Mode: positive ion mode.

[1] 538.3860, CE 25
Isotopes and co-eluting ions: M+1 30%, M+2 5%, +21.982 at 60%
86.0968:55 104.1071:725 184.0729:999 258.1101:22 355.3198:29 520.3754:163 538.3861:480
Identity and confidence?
lysophosphatidylcholine; LPC 19:0; C27H56NO7P; [M+H]+. RT = 3.2 min.
Fragment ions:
  538.3861: C27H57NO7P+ (precursor)
  520.3754: C27H55NO6P+ (loss of H2O)
  184.0729: C5H15NO4P+
  104.1071: C5H14NO+
  86.0968: C5H12N+

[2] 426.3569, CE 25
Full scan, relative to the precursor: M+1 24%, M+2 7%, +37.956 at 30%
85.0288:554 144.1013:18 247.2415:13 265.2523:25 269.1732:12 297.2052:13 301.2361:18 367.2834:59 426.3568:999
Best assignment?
The ion is C25H48NO4+. Class: Fatty Acyls. (p = 1.00). RT = 3.3 min.
Fragment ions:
  426.3568: C25H48NO4+ (precursor)
  367.2834: C22H39O4+ (loss of C3H9N)
  265.2523: C18H33O+
  85.0288: C4H5O2+

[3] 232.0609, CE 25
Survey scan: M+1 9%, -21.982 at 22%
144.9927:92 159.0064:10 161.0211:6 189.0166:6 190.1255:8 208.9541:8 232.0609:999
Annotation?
[M+Na]+ of C7H15NO4S: 3[N-Morpholino]propane sulfonic acid, O=S(=O)(O)CCCN1CCOCC1, or an isomer much like it. (p = 0.96). RT = 3.3 min.
Ranked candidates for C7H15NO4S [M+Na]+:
  3[N-Morpholino]propane sulfonic acid, O=S(=O)(O)CCCN1CCOCC1 (49%)
  something else (51%)
Fragment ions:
  232.0609: C7H15NNaO4S+ (precursor)
  144.9927: C3H6NaO3S+ (loss of C4H9NO)

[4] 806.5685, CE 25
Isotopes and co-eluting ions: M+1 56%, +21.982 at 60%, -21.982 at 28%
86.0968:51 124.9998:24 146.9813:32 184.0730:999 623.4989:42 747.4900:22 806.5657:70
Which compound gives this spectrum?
C46H81NO8P+; most likely C46H80NO8P as [M+H]+. No structure assigned. Class: Glycerophospholipids. (p = 0.93). RT = 3.3 min.
Fragment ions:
  806.5657: C46H81NO8P+ (precursor)
  184.0730: C5H15NO4P+
  86.0968: C5H12N+

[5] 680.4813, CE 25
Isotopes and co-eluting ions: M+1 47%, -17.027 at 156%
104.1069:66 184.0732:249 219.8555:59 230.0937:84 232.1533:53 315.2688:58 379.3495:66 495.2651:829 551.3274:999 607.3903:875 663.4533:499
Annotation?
The ion is C42H67NO4P+. Class: Organic phosphoric acids and derivatives. (p = 0.91). RT = 3.4 min.
Fragment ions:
  663.4533: C42H64O4P+ (loss of NH3)
  607.3903: C38H56O4P+ (loss of C4H11N)
  551.3274: C34H48O4P+
  495.2651: C30H40O4P+
  315.2688: C22H35O+
  230.0937: C10H17NO3P+
  184.0732: C5H15NO4P+

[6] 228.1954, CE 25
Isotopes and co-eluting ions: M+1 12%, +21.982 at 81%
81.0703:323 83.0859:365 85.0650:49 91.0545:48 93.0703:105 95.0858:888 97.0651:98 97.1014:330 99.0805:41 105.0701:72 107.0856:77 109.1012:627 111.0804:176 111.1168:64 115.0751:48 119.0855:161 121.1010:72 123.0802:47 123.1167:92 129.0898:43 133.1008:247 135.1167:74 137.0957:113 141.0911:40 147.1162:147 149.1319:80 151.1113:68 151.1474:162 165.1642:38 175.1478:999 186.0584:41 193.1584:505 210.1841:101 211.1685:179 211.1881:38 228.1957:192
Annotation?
The ion is C13H26NO2+. Class: Fatty Acyls. (p = 1.00). RT = 3.4 min.
Fragment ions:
  228.1957: C13H26NO2+ (precursor)
  193.1584: C13H21O+ (loss of H2O + NH3)
  175.1478: C13H19+ (loss of 2 H2O + NH3)
  151.1474: C11H19+ (loss of C2H7NO2)
  151.1113: C10H15O+ (loss of C3H11NO)
  149.1319: C11H17+ (loss of C2H9NO2)
  147.1162: C11H15+ (loss of C2H11NO2)
  135.1167: C10H15+ (loss of C3H11NO2)
  133.1008: C10H13+ (loss of C3H13NO2)
  123.1167: C9H15+
  123.0802: C8H11O+
  121.1010: C9H13+
  119.0855: C9H11+
  115.0751: C6H11O2+
  111.1168: C8H15+
  111.0804: C7H11O+
  109.1012: C8H13+
  107.0856: C8H11+
  105.0701: C8H9+
  99.0805: C6H11O+
  97.1014: C7H13+
  97.0651: C6H9O+
  95.0858: C7H11+
  93.0703: C7H9+
  91.0545: C7H7+
  85.0650: C5H9O+
  83.0859: C6H11+
  81.0703: C6H9+

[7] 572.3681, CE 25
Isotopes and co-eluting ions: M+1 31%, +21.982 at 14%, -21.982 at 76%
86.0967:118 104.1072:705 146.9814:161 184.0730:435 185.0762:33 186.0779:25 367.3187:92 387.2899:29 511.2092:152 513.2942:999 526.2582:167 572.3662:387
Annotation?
C28H56NNaO7P+; most likely C28H56NO7P as [M+Na]+. No structure assigned. Class: Glycerophospholipids. (p = 0.93). RT = 3.4 min.
Fragment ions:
  572.3662: C28H56NNaO7P+ (precursor)
  513.2942: C25H47NaO7P+ (loss of C3H9N)
  367.3187: C21H44NaO3+
  146.9814: C2H5NaO4P+
  104.1072: C5H14NO+
  86.0967: C5H12N+

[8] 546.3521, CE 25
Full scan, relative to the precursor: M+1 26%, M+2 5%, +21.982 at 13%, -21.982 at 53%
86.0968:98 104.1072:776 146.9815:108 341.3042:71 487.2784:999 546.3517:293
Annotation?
Lipid LPC 18:0 (C26H54NO7P, [M+Na]+), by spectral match. (lysophosphatidylcholine). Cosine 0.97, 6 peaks. RT = 3.4 min.
Fragment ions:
  546.3517: C26H54NNaO7P+ (precursor)
  487.2784: C23H45NaO7P+ (loss of C3H9N)
  341.3042: C21H41O3+
  146.9815: C2H5NaO4P+
  104.1072: C5H14NO+
  86.0968: C5H12N+

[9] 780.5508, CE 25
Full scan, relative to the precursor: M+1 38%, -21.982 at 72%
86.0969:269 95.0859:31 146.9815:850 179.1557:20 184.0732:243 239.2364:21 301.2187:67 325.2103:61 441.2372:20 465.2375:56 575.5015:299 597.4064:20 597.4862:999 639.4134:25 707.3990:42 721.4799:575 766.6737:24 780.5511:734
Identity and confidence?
C42H80NNaO8P+; most likely C42H80NO8P as [M+Na]+. No structure assigned. Class: Glycerophospholipids. (p = 0.98). RT = 3.4 min.
Fragment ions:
  780.5511: C42H80NNaO8P+ (precursor)
  721.4799: C39H71NaO8P+ (loss of C3H9N)
  575.5015: C35H68NaO4+
  465.2375: C23H39NaO6P+
  146.9815: C2H5NaO4P+
  86.0969: C5H12N+

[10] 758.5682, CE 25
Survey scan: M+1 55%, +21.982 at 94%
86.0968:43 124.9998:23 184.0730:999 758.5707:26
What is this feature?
Lipid PC 34:2 (C42H80NO8P, [M+H]+); chains and positions are not fixed. (p = 0.99). RT = 3.5 min.
Fragment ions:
  758.5707: C42H81NO8P+ (precursor)
  184.0730: C5H15NO4P+
  86.0968: C5H12N+

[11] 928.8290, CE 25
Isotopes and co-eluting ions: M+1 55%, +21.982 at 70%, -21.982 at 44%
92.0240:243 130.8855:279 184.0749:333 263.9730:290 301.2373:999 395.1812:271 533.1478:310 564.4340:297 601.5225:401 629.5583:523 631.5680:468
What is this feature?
Not annotated. RT = 3.7 min

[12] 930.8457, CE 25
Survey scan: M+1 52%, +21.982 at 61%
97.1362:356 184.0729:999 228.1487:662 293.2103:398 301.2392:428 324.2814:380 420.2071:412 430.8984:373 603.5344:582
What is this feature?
No annotation. RT = 3.9 min

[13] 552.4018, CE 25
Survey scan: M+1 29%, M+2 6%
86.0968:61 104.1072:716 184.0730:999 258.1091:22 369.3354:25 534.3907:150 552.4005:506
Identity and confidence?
LPC 20:0, C28H58NO7P, [M+H]+; lysophosphatidylcholine by its class-specific fragments. RT = 3.9 min.
Fragment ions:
  552.4005: C28H59NO7P+ (precursor)
  534.3907: C28H57NO6P+ (loss of H2O)
  184.0730: C5H15NO4P+
  104.1072: C5H14NO+
  86.0968: C5H12N+

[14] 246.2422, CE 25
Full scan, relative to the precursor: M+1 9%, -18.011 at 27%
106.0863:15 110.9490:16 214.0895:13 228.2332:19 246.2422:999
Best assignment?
The ion is C14H32NO2+. (p = 1.00). RT = 4.0 min.
Ranked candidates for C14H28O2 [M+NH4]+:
  Myristic acid, CCCCCCCCCCCCCC(=O)O (27%)
  something else (73%)
Fragment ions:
  246.2422: C14H32NO2+ (precursor)
  228.2332: C14H30NO+ (loss of H2O)
  106.0863: C4H12NO2+

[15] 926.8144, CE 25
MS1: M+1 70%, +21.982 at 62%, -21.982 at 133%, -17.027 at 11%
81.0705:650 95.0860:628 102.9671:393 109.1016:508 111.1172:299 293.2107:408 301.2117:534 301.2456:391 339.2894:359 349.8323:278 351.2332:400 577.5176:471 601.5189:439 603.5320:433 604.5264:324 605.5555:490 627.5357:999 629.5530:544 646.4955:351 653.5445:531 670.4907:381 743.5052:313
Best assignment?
The ion is C59H108NO6+. Class: Glycerolipids. (p = 1.00). RT = 4.1 min.
Fragment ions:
  629.5530: C41H73O4+
  627.5357: C41H71O4+
  605.5555: C42H71NO+•
  601.5189: C39H69O4+
  577.5176: C37H69O4+
  351.2332: C24H31O2+
  339.2894: C21H39O3+
  293.2107: C18H29O3+
  111.1172: C8H15+
  109.1016: C8H13+
  95.0860: C7H11+
  81.0705: C6H9+

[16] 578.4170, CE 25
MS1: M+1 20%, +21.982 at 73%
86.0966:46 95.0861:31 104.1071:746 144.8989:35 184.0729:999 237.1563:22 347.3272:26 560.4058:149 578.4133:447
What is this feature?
LPC 22:1, C30H60NO7P, [M+H]+; lysophosphatidylcholine by its class-specific fragments. RT = 4.1 min.
Fragment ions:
  578.4133: C30H61NO7P+ (precursor)
  184.0729: C5H15NO4P+
  104.1071: C5H14NO+
  86.0966: C5H12N+

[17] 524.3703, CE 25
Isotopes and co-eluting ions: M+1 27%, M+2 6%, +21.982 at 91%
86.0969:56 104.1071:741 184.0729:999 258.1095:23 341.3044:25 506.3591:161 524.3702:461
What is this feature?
Level 3: LPC 18:0 | C26H54NO7P | [M+H]+. RT = 4.2 min.
Fragment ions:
  524.3702: C26H55NO7P+ (precursor)
  506.3591: C26H53NO6P+ (loss of H2O)
  184.0729: C5H15NO4P+
  104.1071: C5H14NO+
  86.0969: C5H12N+

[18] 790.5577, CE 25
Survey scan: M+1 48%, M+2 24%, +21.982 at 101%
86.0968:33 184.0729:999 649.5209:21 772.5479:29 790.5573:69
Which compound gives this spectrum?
C42H81NO10P+; most likely C42H80NO10P as [M+H]+. No structure assigned. Class: Glycerophospholipids. (p = 0.94). RT = 4.2 min.
Fragment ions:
  790.5573: C42H81NO10P+ (precursor)
  184.0729: C5H15NO4P+

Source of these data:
Organism or sample type: Mus musculus
Acquired on: Thermo Q Exactive Plus Orbitrap
Treatment: 24 h fasting then N-acetylcysteine
Material: liver
Genotype: wild type
Time: 3 h NAC
Method: positive mode, reversed phase C18
Sample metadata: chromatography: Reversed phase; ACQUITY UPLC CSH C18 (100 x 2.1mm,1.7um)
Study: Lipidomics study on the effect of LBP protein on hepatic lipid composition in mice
